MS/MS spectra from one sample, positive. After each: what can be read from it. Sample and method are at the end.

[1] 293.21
strong (>30%): 81.0704 [C6H9+] 93.0703 [C7H9+] 95.0495 [C6H7O+] 95.0859 [C7H11+] 151.1117 163.1116 [C11H15O+] 293.2106 [C18H29O3+ precursor]
medium (5-30%): 55.0186 [C3H3O+] 55.0550 [C4H7+] 57.0705 67.0549 [C5H7+] 69.0704 [C5H9+] 71.0860 [C5H11+] 79.0548 [C6H7+] 83.0861 [C6H11+] 91.0546 [C7H7+] 97.0651 [C6H9O+] 97.1015 [C7H13+] 105.0703 [C8H9+] 107.0858 [C8H11+] 109.0650 [C7H9O+] 109.1013 [C8H13+] 111.0808 [C7H11O+] 117.0701 [C9H9+] 119.0857 [C9H11+] 121.1015 123.0805 [C8H11O+] 131.0856 [C10H11+] 133.1008 137.0958 [C9H13O+] 145.1010 149.0959 [C10H13O+] 159.1167 177.1273 [C12H17O+] 223.1322 [C13H19O3+ (C5H10 lost)] 275.2009 [C18H27O2+ (H2O lost)]
FA 18:3;O2, C18H30O4, [M+H-H2O]+ (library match). Only the carbons, unsaturation and extra oxygens of the chain are known. Class: fatty acid. Elutes at 5.0 min.

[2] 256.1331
strong (>30%): 105.0338 [C7H5O+ benzoyl] 117.0700 [C9H9+]
medium (5-30%): 91.0546 [C7H7+ benzyl/tropylium] 134.0965 [C9H12N+] 238.1229 [C16H16NO+ (H2O lost)]
weak (<5%): 106.0372 122.0602 [C7H8NO+ (*NC(=O)c1ccccc1)]
Neutral formula C16H17NO2 ([M+H]+); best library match N-Benzoyl-L-phenylalaninol, SMILES O=C(NC(CO)Cc1ccccc1)c1ccccc1. Belongs to Benzenoids / Benzene and substituted derivatives. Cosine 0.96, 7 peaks. Elutes at 5.4 min.

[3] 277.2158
strong (>30%): 79.0546 [C6H7+] 81.0702 [C6H9+] 93.0701 [C7H9+] 95.0857 [C7H11+] 107.0856 [C8H11+] 111.0805 [C7H11O+] 235.1687 [C15H23O2+ (C3H6 lost)]
medium (5-30%): 55.0184 [C3H3O+] 55.0549 [C4H7+] 57.0705 [C4H9+] 67.0547 [C5H7+] 69.0703 [C5H9+] 71.0859 [C5H11+] 83.0859 [C6H11+] 91.0543 [C7H7+] 95.0492 [C6H7O+] 97.0649 [C6H9O+] 99.0805 105.0699 [C8H9+] 109.0649 [C7H9O+] 109.1011 [C8H13+] 119.0853 [C9H11+] 121.1011 123.0805 [C8H11O+] 133.1009 135.1167 145.1007 147.1166 149.1323 [C11H17+] 151.1114 [C10H15O+] 159.1160 161.1319 [C12H17+] 163.1116 [C11H15O+] 165.1271 [C11H17O+] 179.1062 277.2147 [C18H29O2+ precursor]
Lipid FA 18:4 (C18H28O2, [M+H]+), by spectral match. Belongs to fatty acid. Elutes at 4.4 min.

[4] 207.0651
strong (>30%): 207.0650 [C11H11O4+ precursor]
medium (5-30%): 151.0752 [C9H11O2+ (C2O2 lost)] 179.0701 [C10H11O3+ (CO lost)] 192.0414 [C10H8O4+•]
weak (<5%): 63.8847 63.8882 121.0650 [C8H9O+ (C3H2O3 lost)] 136.0517 [C8H8O2+•] 148.0518 [C9H8O2+•] 152.0785 163.0385 [C9H7O3+ (C2H4O lost)] 163.0750 [C10H11O2+ (CO2 lost)] 178.0626 180.0735 184.9690 191.0337 [C10H7O4+ (CH4 lost)]
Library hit: Scoparone; C11H10O4; [M+H]+; COc1cc2ccc(=O)oc2cc1OC. (Coumarins and derivatives). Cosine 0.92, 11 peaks. Elutes at 2.5 min.

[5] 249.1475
strong (>30%): 119.0492 [C8H7O+] 249.1473 [C15H21O3+ precursor]
medium (5-30%): 93.0702 [C7H9+] 95.0859 [C7H11+] 105.0700 [C8H9+] 107.0858 [C8H11+] 119.0856 [C9H11+] 133.1010 145.1010 161.1323 [C12H17+ (C3H4O3 lost)] 175.1472 185.1317 203.1423 [C14H19O+ (CH2O2 lost)] 208.9444 226.9547 231.1375 [C15H19O2+ (H2O lost)]
weak (<5%): 81.0703 [C6H9+] 109.0649 [C7H9O+] 121.0646 [C8H9O+] 121.1011 123.0803 [C8H11O+] 131.0857 [C10H11+] 135.0805 [C9H11O+] 137.0958 [C9H13O+] 143.0863 [C11H11+] 147.0816 [C10H11O+] 147.1167 159.1167 161.0959 [C11H13O+ (C4H8O2 lost)] 163.1115 [C11H15O+ (C4H6O2 lost)] 171.1166 [C13H15+ (C2H6O3 lost)] 175.0753 [C11H11O2+ (C4H10O lost)] 189.0912 [C12H13O2+ (C3H8O lost)] 189.1276 [C13H17O+ (C2H4O2 lost)] 191.1059 203.9375
Formula C15H20O3 ([M+H]+), rings plus double bonds: 6. No structure assigned. Elutes at 3.4 min.

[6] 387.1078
strong (>30%): 131.0492 [C9H7O+] 162.0674 [C10H10O2+•] 207.0287 [C10H7O5+] 337.0707 [C19H13O6+ (CH6O2 lost)]
medium (5-30%): 105.0701 [C8H9+] 114.0916 130.0413 [C9H6O+•] 133.0647 [C9H9O+] 145.0649 [C10H9O+] 147.0439 [C9H7O2+] 150.0674 [C9H10O2+•] 161.0596 [C10H9O2+] 163.0390 [C9H7O3+] 163.0736 179.0336 [C9H7O4+] 209.0443 [C10H9O5+] 221.0598 [C15H9O2+] 249.0539 [C16H9O3+] 277.0493 [C17H9O4+] 309.0753 [C18H13O5+ (C2H6O3 lost)]
weak (<5%): 102.0467 121.0650 [C8H9O+] 137.0599 [C8H9O2+] 149.0597 [C9H9O2+] 161.0232 [C9H5O3+] 229.0494 [C13H9O4+] 250.0616 281.0806 [C17H13O4+] 294.0539 322.0476 338.0746
Level 2: Cleomiscosin A | C20H18O8 | [M+H]+ | COc1cc(C2Oc3c(OC)cc4ccc(=O)oc4c3OC2CO)ccc1O. Belongs to Lignans, neolignans and related compounds / Coumarinolignans. Elutes at 2.9 min.

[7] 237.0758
strong (>30%): 222.0520 [C11H10O5+•] 237.0756 [C12H13O5+ precursor]
medium (5-30%): 55.9351 176.0468 [C10H8O3+•] 178.0624 [C10H10O3+•] 183.9120 191.0338 [C10H7O4+ (C2H6O lost)] 193.0495 [C10H9O4+ (C2H4O lost)] 204.0416 [C11H8O4+•] 207.0286 [C10H7O5+ (C2H6 lost)] 213.9227
weak (<5%): 93.0701 95.0855 107.0859 148.0519 163.0391 [C9H7O3+ (C3H6O2 lost)] 166.0624 169.9326 175.0391 [C10H7O3+ (C2H6O2 lost)] 177.0521 181.0858 [C10H13O3+ (C2O2 lost)] 192.0390 194.0559 201.9225 203.0343 [C11H7O4+ (CH6O lost)] 203.9387 205.0463 209.0805 [C11H13O4+ (CO lost)] 221.0441 [C11H9O5+ (CH4 lost)] 223.0552
Neutral formula C12H12O5 ([M+H]+); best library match 6,7,8-trimethoxychromen-2-one, SMILES COc1cc2ccc(=O)oc2c(OC)c1OC. Belongs to Phenylpropanoids and polyketides > Coumarins and derivatives. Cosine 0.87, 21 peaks. Elutes at 2.9 min.

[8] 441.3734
strong (>30%): 81.0704 [C6H9+] 95.0860 [C7H11+] 107.0859 [C8H11+] 109.1016 [C8H13+] 119.0859 [C9H11+] 121.1015 123.1171 125.0963 [C8H13O+] 133.1012 135.1168 147.1169 149.1327 [C11H17+] 161.1325 [C12H17+] 163.1482 [C12H19+] 189.1640 [C14H21+]
medium (5-30%): 55.0549 67.0550 [C5H7+] 69.0705 [C5H9+] 83.0860 [C6H11+] 93.0704 [C7H9+] 97.1016 105.0702 [C8H9+] 127.1119 137.1325 [C10H17+] 145.1013 151.1117 [C10H15O+] 159.1171 173.1326 [C13H17+] 175.1486 [C13H19+] 177.1637 [C13H21+] 187.1486 [C14H19+] 191.1793 [C14H23+] 201.1638 [C15H21+] 203.1801 [C15H23+] 205.1584 217.1591
Level 2: 22-Hydoxy-2-hopen-1-one | C30H48O2 | [M+H]+ | C12CCC3(C)C(CCC4C5(C)CCC(C(C)(C)O)C5CCC43C)C1(C)C(=O)C=CC2(C)C. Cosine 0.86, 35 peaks. Elutes at 6.4 min.

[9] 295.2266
strong (>30%): 55.0185 [C3H3O+] 55.0549 [C4H7+] 67.0548 [C5H7+] 69.0704 [C5H9+] 79.0548 [C6H7+] 81.0703 [C6H9+] 83.0860 [C6H11+] 93.0702 [C7H9+] 95.0858 [C7H11+] 97.1013 [C7H13+] 107.0858 [C8H11+] 109.1014 [C8H13+] 111.0806 [C7H11O+] 119.0855 [C9H11+] 121.1011 133.1008 137.0956 [C9H13O+] 147.1168 151.1116 [C10H15O+] 165.1273 [C11H17O+] 277.2162 [C18H29O2+ (H2O lost)]
medium (5-30%): 57.0704 [C4H9+] 71.0859 [C5H11+] 83.0495 [C5H7O+] 85.1015 [C6H13+] 91.0543 [C7H7+] 95.0493 [C6H7O+] 97.0651 [C6H9O+] 99.0810 [C6H11O+] 105.0699 [C8H9+] 123.0805 [C8H11O+] 125.0964 [C8H13O+] 135.1166 139.1116 [C9H15O+] 149.1322 [C11H17+] 161.1322 [C12H17+]
Ion C18H31O3+; neutral C18H30O3, RDBE 4; structure open. Elutes at 4.5 min.

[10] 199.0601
strong (>30%): 140.0467 [C7H8O3+•]
medium (5-30%): 74.0970 95.0495 [C6H7O+] 123.0441 [C7H7O2+ (C2H4O3 lost)] 155.0703 [C8H11O3+ (CO2 lost)] 181.0493 [C9H9O4+ (H2O lost)]
weak (<5%): 100.0758 128.9508 141.0500
Putatively Syringic acid (C9H10O5, [M+H]+): COc1cc(C(=O)O)cc(OC)c1O No standard was run, so an isomer is possible. (Benzenoids > Benzene and substituted derivatives). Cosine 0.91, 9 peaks. Elutes at 1.6 min.

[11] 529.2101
strong (>30%): 117.0703 [C9H9+] 238.1229 [C16H16NO+] 292.0947 [C16H15NNaO3+]
medium (5-30%): 105.0339 [C7H5O+] 122.0603 [C7H8NO+] 142.0628 215.1433 239.1262 260.1048 [C16H15NNaO+] 293.0977
weak (<5%): 95.0860 109.1017 118.0732 121.1015 261.1081 525.2797
Formula C32H30N2O4, ion [M+Na]+. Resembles Asperphenamate (O=C(NC(COC(=O)C(Cc1ccccc1)NC(=O)c1ccccc1)Cc1ccccc1)c1ccccc1) but not peak for peak; possibly an isomer. Compound class: Organic acids and derivatives > Carboxylic acids and derivatives. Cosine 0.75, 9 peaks. Elutes at 5.4 min.

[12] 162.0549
strong (>30%): 118.0653 [C8H8N+ (CO2 lost)] 162.0549 [C9H8NO2+ precursor]
medium (5-30%): 84.9601 116.0497 [C8H6N+ (CH2O2 lost)] 144.0443 [C9H6NO+ (H2O lost)]
weak (<5%): 91.0546 [C7H7+ (C2HNO2 lost)] 119.0687 134.0600 [C8H8NO+ (CO lost)]
Indole-3-carboxylic acid, C9H7NO2, [M+H]+, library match (level 2). SMILES O=C(O)c1c[nH]c2ccccc12. Belongs to Organoheterocyclic compounds / Indoles and derivatives. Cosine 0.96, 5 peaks. Elutes at 2.2 min.

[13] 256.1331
strong (>30%): 105.0337 [C7H5O+ benzoyl] 117.0700 [C9H9+]
medium (5-30%): 91.0546 [C7H7+ benzyl/tropylium] 134.0964 [C9H12N+] 238.1222 [C16H16NO+ (H2O lost)]
weak (<5%): 72.0813 106.0370 122.0600 [C7H8NO+ (*NC(=O)c1ccccc1)]
Level 2: N-Benzoyl-L-phenylalaninol | C16H17NO2 | [M+H]+ | O=C(NC(CO)Cc1ccccc1)c1ccccc1. (Benzenoids / Benzene and substituted derivatives). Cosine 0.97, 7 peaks. Elutes at 3.1 min.

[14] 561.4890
strong (>30%): 67.0549 69.0705 81.0704 [C6H9+] 83.0861 [C6H11+] 95.0859 [C7H11+] 97.1016 [C7H13+] 109.1015 [C8H13+]
medium (5-30%): 55.0550 57.0706 71.0862 79.0548 [C6H7+] 93.0703 [C7H9+] 97.0652 [C6H9O+] 105.0701 [C8H9+] 107.0860 [C8H11+] 111.0810 [C7H11O+] 119.0857 [C9H11+] 121.1014 123.1171 131.0854 [C10H11+] 133.1013 135.1168 137.1326 [C10H17+] 145.1011 147.1170 149.1323 [C11H17+] 151.1481 [C11H19+] 159.1165 165.1639 [C12H21+] 173.1326 [C13H17+] 177.1276 179.1799 187.1479 [C14H19+] 223.1695 307.2637 [C20H35O2+] 543.4800
[2M+H]+ of C18H32O2. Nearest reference: FA 18:2; the fit is partial. The chain is known only by its carbons and double bonds. Class: fatty acid. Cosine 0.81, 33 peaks. Elutes at 6.1 min.

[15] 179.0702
strong (>30%): 55.0185 [C3H3O+] 119.0492 [C8H7O+ (C2H4O2 lost)] 134.9561 147.0439 [C9H7O2+ coumaroyl acylium] 161.0596 [C10H9O2+ (H2O lost)] 179.0708 [C10H11O3+ precursor]
medium (5-30%): 61.0114 79.0216 91.0545 [C7H7+ benzyl/tropylium] 105.0701 [C8H9+ (C2H2O3 lost)] 133.0649 [C9H9O+ (CH2O2 lost)] 133.1013 146.0360 150.9509 152.9664 155.9743 157.0107 168.9614 174.9848
weak (<5%): 72.9377 90.9483 95.0495 [C6H7O+ (C4H4O2 lost)] 137.0596 [C8H9O2+ (C2H2O lost)] 148.0473 156.9749 162.0631
Level 2: Coniferyl aldehyde | C10H10O3 | [M+H]+ | COc1cc(C=CC=O)ccc1O. (Benzenoids > Phenols). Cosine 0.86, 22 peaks. Elutes at 2.3 min.

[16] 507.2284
strong (>30%): 105.0338 [C7H5O+ benzoyl] 117.0701 [C9H9+] 238.1226 [C16H16NO+ (*CC(Cc1ccccc1)NC(=O)c1ccccc1)]
medium (5-30%): 91.0546 122.0602 [C7H8NO+ (*NC(=O)c1ccccc1)] 134.0965 [C9H12N+] 224.1069 [C15H14NO+ (*C(Cc1ccccc1)NC(=O)c1ccccc1)] 239.1264
weak (<5%): 79.0548 106.0373 256.1335
C32H30N2O4, seen as [M+H]+. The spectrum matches Asperphenamate, O=C(NC(COC(=O)C(Cc1ccccc1)NC(=O)c1ccccc1)Cc1ccccc1)c1ccccc1 (MSI level 2). Isomers are not excluded. (Organic acids and derivatives > Carboxylic acids and derivatives). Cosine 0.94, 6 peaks. Elutes at 5.4 min.

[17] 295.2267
strong (>30%): 55.0185 [C3H3O+] 55.0549 [C4H7+] 67.0548 [C5H7+] 69.0704 [C5H9+] 71.0861 [C5H11+] 79.0546 [C6H7+] 81.0703 [C6H9+] 83.0859 [C6H11+] 85.1015 [C6H13+] 91.0544 [C7H7+] 93.0702 [C7H9+] 95.0493 [C6H7O+] 95.0857 [C7H11+] 97.0651 [C6H9O+] 99.0806 [C6H11O+] 105.0701 [C8H9+] 107.0856 [C8H11+] 109.1013 [C8H13+] 111.0805 [C7H11O+] 119.0856 [C9H11+] 121.1010 133.1013 147.1167 151.1114 [C10H15O+] 165.1272 [C11H17O+] 277.2165 [C18H29O2+ (H2O lost)]
medium (5-30%): 57.0705 [C4H9+] 83.0494 [C5H7O+] 97.1014 [C7H13+] 109.0650 [C7H9O+] 113.0961 [C7H13O+] 125.0962 [C8H13O+] 135.1166 149.0959 [C10H13O+] 149.1325 [C11H17+] 161.1323 [C12H17+]
Formula C18H30O3 ([M+H]+), rings plus double bonds: 4. No structure assigned. Elutes at 3.5 min.

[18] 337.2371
strong (>30%): 55.0550 [C4H7+] 67.0548 [C5H7+] 69.0705 [C5H9+] 81.0702 [C6H9+] 83.0859 [C6H11+] 93.0701 [C7H9+] 95.0858 [C7H11+] 107.0856 [C8H11+] 109.1012 [C8H13+] 111.0806 [C7H11O+] 119.0856 [C9H11+] 121.1013 133.1009 139.1112 147.1167 165.1274 277.2162
medium (5-30%): 55.0185 65.0214 71.0860 79.0549 [C6H7+] 91.0543 [C7H7+] 95.0495 [C6H7O+] 105.0700 [C8H9+] 113.0961 123.1169 135.1165 137.0959 [C9H13O+] 149.0962 [C10H13O+] 149.1322 151.1116 [C10H15O+] 161.1321 [C12H17+] 179.1432 249.2214 259.2057 [C18H27O+ (C2H6O3 lost)] 295.2263
Formula C20H32O4, ion [M+H]+. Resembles 14-hydroxy-14-(hydroxymethyl)-5,9-dimethyltetracyclo[11.2.1.0,.0,]hexadecane-5-carboxylic acid (CC1(C(=O)O)CCCC2(C)C3CCC4CC3(CCC12)CC4(O)CO) but not peak for peak; possibly an isomer. Belongs to Lipids and lipid-like molecules > Prenol lipids. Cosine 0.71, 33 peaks. Elutes at 4.6 min.

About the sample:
Source: Euphorbiaceae
MS platform: Q-Exactive Plus
Preparation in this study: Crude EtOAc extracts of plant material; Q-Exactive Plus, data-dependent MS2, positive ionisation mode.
Setting: New Caledonia
Material: plant crude extract
Extract: ethyl acetate
Method: Q-Exactive Plus, ddMS2, positive mode
Title: New Caledonian Euphorbiaceae part1
